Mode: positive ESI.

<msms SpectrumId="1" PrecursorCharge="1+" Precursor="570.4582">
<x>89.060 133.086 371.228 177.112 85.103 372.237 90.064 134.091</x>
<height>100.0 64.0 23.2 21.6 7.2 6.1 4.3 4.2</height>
<ann>"C4H9O2+" "C6H13O3+" "C16H35O9+ (loss of C13H29N)" "C8H17O4+" "" "" "" ""</ann>
</msms>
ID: Likely formula C29H60O9 ([M+NH4]+, ion C29H64NO9+). Class: Organooxygen compounds. Confidence 0.96. tR 5.6 min.
Ranked candidates for C29H60O9 [M+NH4]+: CCCCCCCCCCCC(C)OCCOCCOCCOCCOCCOCCOCCOCCO: 26% | CCCCCCCCCCCCCOCCOCCOCCOCCOCCOCCOCCOCCO: 14% | CCCCCCCCCCC(CC)OCCOCCOCCOCCOCCOCCOCCOCCO (in silico): 4% | CCCCCCC(CCCCCC)OCCOCCOCCOCCOCCOCCOCCOCCO (in silico): 3% | something else: 53%

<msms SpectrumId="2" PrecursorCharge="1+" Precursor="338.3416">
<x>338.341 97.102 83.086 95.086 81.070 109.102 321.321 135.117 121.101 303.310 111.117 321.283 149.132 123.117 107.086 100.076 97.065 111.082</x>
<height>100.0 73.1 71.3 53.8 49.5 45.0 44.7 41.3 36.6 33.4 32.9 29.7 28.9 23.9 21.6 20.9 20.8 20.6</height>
<ann>"precursor" "C7H13+" "C6H11+" "C7H11+" "C6H9+" "C8H13+" "" "C10H15+" "C9H13+" "" "C8H15+" "" "C11H17+ (loss of C11H27NO)" "C9H15+" "C8H11+" "C5H10NO+" "C6H9O+" ""</ann>
</msms>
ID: Ion formula C22H44NO+; adduct and structure open. Confidence 1.00. tR 5.7 min.

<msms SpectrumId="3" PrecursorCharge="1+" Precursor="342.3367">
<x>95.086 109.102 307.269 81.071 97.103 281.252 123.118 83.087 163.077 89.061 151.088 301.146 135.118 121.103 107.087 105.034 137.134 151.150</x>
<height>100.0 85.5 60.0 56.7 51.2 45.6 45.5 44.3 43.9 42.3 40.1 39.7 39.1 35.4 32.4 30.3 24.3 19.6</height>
<ann>"C7H11+" "C8H13+" "" "C6H9+" "" "" "" "C6H11+" "" "" "" "" "C10H15+" "" "C8H11+" "" "C10H17+" "C11H19+ (loss of C10H25NO2)"</ann>
</msms>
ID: Likely formula C21H40O2 ([M+NH4]+, ion C21H44NO2+). Confidence 0.91. tR 5.7 min.

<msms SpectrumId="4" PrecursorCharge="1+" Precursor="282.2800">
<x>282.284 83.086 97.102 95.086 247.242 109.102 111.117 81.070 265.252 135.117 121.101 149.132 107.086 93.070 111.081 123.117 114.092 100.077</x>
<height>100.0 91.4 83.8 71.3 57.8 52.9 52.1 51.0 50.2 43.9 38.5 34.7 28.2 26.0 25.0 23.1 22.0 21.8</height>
<ann>"" "C6H11+ (loss of C12H25NO)" "C7H13+ (loss of C11H23NO)" "C7H11+ (loss of C11H25NO)" "C18H31+ (loss of H2O + NH3)" "C8H13+ (loss of C10H23NO)" "C8H15+ (loss of C10H21NO)" "C6H9+" "C18H33O+ (loss of NH3)" "C10H15+ (loss of C8H21NO)" "C9H13+ (loss of C9H23NO)" "C11H17+ (loss of C7H19NO)" "C8H11+ (loss of C10H25NO)" "C7H9+ (loss of C11H27NO)" "" "C9H15+ (loss of C9H21NO)" "C6H12NO+ (loss of C12H24)" ""</ann>
</msms>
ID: Level 3: C18H35NO | [M+H]+ | FA 18:1 amide or isomer. tR 5.7 min.

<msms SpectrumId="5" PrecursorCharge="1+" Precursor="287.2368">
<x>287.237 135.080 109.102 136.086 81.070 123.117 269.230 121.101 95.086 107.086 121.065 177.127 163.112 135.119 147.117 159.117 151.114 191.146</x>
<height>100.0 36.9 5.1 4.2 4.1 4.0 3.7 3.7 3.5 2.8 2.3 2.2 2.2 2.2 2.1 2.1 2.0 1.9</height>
<ann>"precursor" "C9H11O+ (loss of C11H20)" "C8H13+ (loss of C12H18O)" "" "C6H9+" "C9H15+ (loss of C11H16O)" "" "C9H13+ (loss of C11H18O)" "C7H11+ (loss of C13H20O)" "C8H11+ (loss of C12H20O)" "C8H9O+ (loss of C12H22)" "C12H17O+ (loss of C8H14)" "C11H15O+ (loss of C9H16)" "" "C11H15+ (loss of C9H16O)" "C12H15+ (loss of C8H16O)" "" ""</ann>
</msms>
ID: Ion formula C20H31O+; adduct and structure open. Confidence 1.00. tR 5.8 min.

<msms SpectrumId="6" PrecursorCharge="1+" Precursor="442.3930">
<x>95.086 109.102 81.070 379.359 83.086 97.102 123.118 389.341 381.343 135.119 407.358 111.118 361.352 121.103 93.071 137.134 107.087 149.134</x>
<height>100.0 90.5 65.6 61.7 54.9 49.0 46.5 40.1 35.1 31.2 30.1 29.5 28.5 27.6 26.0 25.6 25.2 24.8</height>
<ann>"C7H11+" "C8H13+" "C6H9+" "C25H47O2+ (loss of CH5NO2)" "C6H11+" "C7H13+" "" "C26H45O2+ (loss of 2 H2O + NH3)" "" "" "" "C8H15+" "" "C9H13+" "C7H9+" "C10H17+" "C8H11+" "C11H17+"</ann>
</msms>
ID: Likely formula C26H48O4 ([M+NH4]+, ion C26H52NO4+). Confidence 0.96. tR 5.8 min.

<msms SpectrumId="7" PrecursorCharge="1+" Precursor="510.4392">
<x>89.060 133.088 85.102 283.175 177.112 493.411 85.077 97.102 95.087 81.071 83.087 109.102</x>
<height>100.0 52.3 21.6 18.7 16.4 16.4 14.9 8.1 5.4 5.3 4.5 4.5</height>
<ann>"" "" "C6H13+" "C12H27O7+" "" "C27H57O7+ (loss of NH3)" "" "C7H13+" "C7H11+" "C6H9+" "C6H11+" "C8H13+"</ann>
</msms>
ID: Likely formula C27H56O7 ([M+NH4]+, ion C27H60NO7+). Confidence 0.97. tR 5.9 min.
Ranked candidates for C27H56O7 [M+NH4]+: CCCCCCCCCCCCCCCOCCOCCOCCOCCOCCOCCO: 50% | something else: 50%

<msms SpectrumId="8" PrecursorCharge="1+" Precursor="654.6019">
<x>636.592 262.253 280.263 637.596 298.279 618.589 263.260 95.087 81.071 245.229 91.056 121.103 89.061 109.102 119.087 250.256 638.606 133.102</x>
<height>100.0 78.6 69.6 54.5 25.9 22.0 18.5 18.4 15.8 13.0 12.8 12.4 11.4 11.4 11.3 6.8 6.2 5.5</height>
<ann>"C40H78NO4+ (loss of H2O)" "C18H32N+" "C18H34NO+" "" "" "" "" "C7H11+" "C6H9+" "" "C7H7+" "C9H13+" "" "C8H13+" "C9H11+" "" "" "C10H13+"</ann>
</msms>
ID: Ion formula C40H80NO5+; adduct and structure open. Class: Sphingolipids. Confidence 0.99. tR 6.0 min.

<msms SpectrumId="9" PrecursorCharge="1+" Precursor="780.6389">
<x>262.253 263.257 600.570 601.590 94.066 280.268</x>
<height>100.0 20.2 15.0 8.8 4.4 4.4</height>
<ann>"C18H32N+" "" "" "" "C6H8N+" ""</ann>
</msms>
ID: Level 3: C46H85NO8 | [M+H]+ | HexCer 18:2;O2/22:1 or isomer. Double-bond positions are not determined. tR 6.5 min.

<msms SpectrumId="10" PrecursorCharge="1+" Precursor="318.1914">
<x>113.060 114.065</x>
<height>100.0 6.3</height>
<ann>"C6H9O2+" ""</ann>
</msms>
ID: Likely formula C15H24O6 ([M+NH4]+, ion C15H28NO6+). Confidence 0.97. tR 6.5 min.
Ranked candidates for C15H24O6 [M+NH4]+: 2-[2-(2-prop-2-enoyloxypropoxy)propoxy]propyl prop-2-enoate, C=CC(=O)OCC(C)OCC(C)OCC(C)OC(=O)C=C: 15% | C=C(C)C(=O)OCCOCCCOCCOC(=O)C(=C)C: 11% | 3-[3-(3-prop-2-enoyloxypropoxy)propoxy]propyl prop-2-enoate, C=CC(=O)OCCCOCCCOCCCOC(=O)C=C: 5% | C=CC(=O)OC(C)COCC(C)OCC(C)OC(=O)C=C: 4% | something else: 65%

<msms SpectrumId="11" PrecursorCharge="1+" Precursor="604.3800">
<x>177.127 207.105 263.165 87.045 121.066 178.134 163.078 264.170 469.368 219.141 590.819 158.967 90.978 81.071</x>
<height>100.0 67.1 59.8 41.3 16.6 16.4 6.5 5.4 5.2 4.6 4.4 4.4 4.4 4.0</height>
<ann>"C12H17O+" "C15H13N+•" "C16H23O3+" "C4H7O2+" "" "" "" "" "C31H49O3+ (loss of C3H5NO5)" "" "" "" "" ""</ann>
</msms>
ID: Ion formula C34H54NO8+; adduct and structure open. Class: Benzene and substituted derivatives. Confidence 0.98. tR 6.8 min.

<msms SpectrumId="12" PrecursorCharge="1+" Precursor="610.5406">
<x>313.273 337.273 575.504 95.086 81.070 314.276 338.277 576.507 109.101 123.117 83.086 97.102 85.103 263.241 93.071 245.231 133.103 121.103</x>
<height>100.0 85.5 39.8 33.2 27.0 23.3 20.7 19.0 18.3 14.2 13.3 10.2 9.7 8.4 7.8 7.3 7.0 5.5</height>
<ann>"C19H37O3+" "C21H37O3+" "C37H67O4+ (loss of H2O + NH3)" "C7H11+" "C6H9+" "" "" "" "C8H13+" "C9H15+" "C6H11+" "C7H13+" "" "" "" "" "" "C9H13+"</ann>
</msms>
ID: Lipid: DG 16:0_18:2 (C37H68O5, [M+NH4]+). tR 6.8 min.

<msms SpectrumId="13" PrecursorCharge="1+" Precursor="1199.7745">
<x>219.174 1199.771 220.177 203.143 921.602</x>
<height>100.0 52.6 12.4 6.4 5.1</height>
<ann>"C15H23O+ from *Cc1cc(C(C)(C)C)c(O)c(C(C)(C)C)c1" "precursor" "" "C14H19O+" "C60H82NaO6+"</ann>
</msms>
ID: [M+Na]+ of C73H108O12: Antioxidant 1010, CC(C)(C)c1cc(CCC(=O)OCC(COC(=O)CCc2cc(C(C)(C)C)c(O)c(C(C)(C)C)c2)(COC(=O)CCc2cc(C(C)(C)C)c(O)c(C(C)(C)C)c2)COC(=O)CCc2cc(C(C)(C)C)c(O)c(C(C)(C)C)c2)cc(C(C)(C)C)c1O. Confidence 0.96. tR 6.9 min.
Ranked candidates for C73H108O12 [M+Na]+: Antioxidant 1010, CC(C)(C)c1cc(CCC(=O)OCC(COC(=O)CCc2cc(C(C)(C)C)c(O)c(C(C)(C)C)c2)(COC(=O)CCc2cc(C(C)(C)C)c(O)c(C(C)(C)C)c2)COC(=O)CCc2cc(C(C)(C)C)c(O)c(C(C)(C)C)c2)cc(C(C)(C)C)c1O: 96% | something else: 4%

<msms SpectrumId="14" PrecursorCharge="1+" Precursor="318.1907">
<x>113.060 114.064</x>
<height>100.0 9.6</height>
<ann>"C6H9O2+" ""</ann>
</msms>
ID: Likely formula C15H24O6 ([M+NH4]+, ion C15H28NO6+). Confidence 0.95. tR 7.1 min.
Ranked candidates for C15H24O6 [M+NH4]+: 2-[2-(2-prop-2-enoyloxypropoxy)propoxy]propyl prop-2-enoate, C=CC(=O)OCC(C)OCC(C)OCC(C)OC(=O)C=C: 40% | C=CC(=O)OCC(C)OCC(C)OC(C)COC(=O)C=C: 13% | C=CC(=O)OC(C)COCC(C)OCC(C)OC(=O)C=C: 8% | C=CC(=O)OCC(C)OC(C)COCC(C)OC(=O)C=C: 3% | 3-[3-(3-prop-2-enoyloxypropoxy)propoxy]propyl prop-2-enoate, C=CC(=O)OCCCOCCCOCCCOC(=O)C=C: 3% | something else: 33%

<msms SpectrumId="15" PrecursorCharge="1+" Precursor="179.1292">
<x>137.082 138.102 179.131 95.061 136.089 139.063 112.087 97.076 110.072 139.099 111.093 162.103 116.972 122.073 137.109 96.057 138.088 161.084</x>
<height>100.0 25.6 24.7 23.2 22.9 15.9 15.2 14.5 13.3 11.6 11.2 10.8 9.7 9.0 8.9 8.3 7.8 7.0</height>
<ann>"C6H9N4+ (loss of C3H6)" "C7H12N3+ (loss of C2H3N)" "precursor" "C5H7N2+ (loss of C4H8N2)" "" "" "C5H10N3+ (loss of C4H5N)" "C5H9N2+ (loss of C4H6N2)" "C5H8N3+ (loss of C4H7N)" "" "C6H11N2+ (loss of C3H4N2)" "C9H12N3+ (loss of NH3)" "" "" "" "" "" ""</ann>
</msms>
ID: Ion formula C9H15N4+; adduct and structure open. Confidence 1.00. tR 7.6 min.

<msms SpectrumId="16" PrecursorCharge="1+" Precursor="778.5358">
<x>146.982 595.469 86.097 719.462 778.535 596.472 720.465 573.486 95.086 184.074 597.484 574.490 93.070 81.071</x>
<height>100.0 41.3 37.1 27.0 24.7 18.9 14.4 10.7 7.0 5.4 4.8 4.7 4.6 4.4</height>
<ann>"C2H5NaO4P+" "" "C5H12N+" "C39H69NaO8P+ (loss of C3H9N)" "precursor" "" "" "" "C7H11+" "" "" "" "C7H9+" ""</ann>
</msms>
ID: Likely formula C42H78NO8P ([M+Na]+, ion C42H78NNaO8P+). Confidence 0.91. tR 7.7 min.

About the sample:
Mass spectrometer: Q-Exactive
Run type: blank
Method: Q-Exactive LC-MS/MS
Project: 3D-Maize I
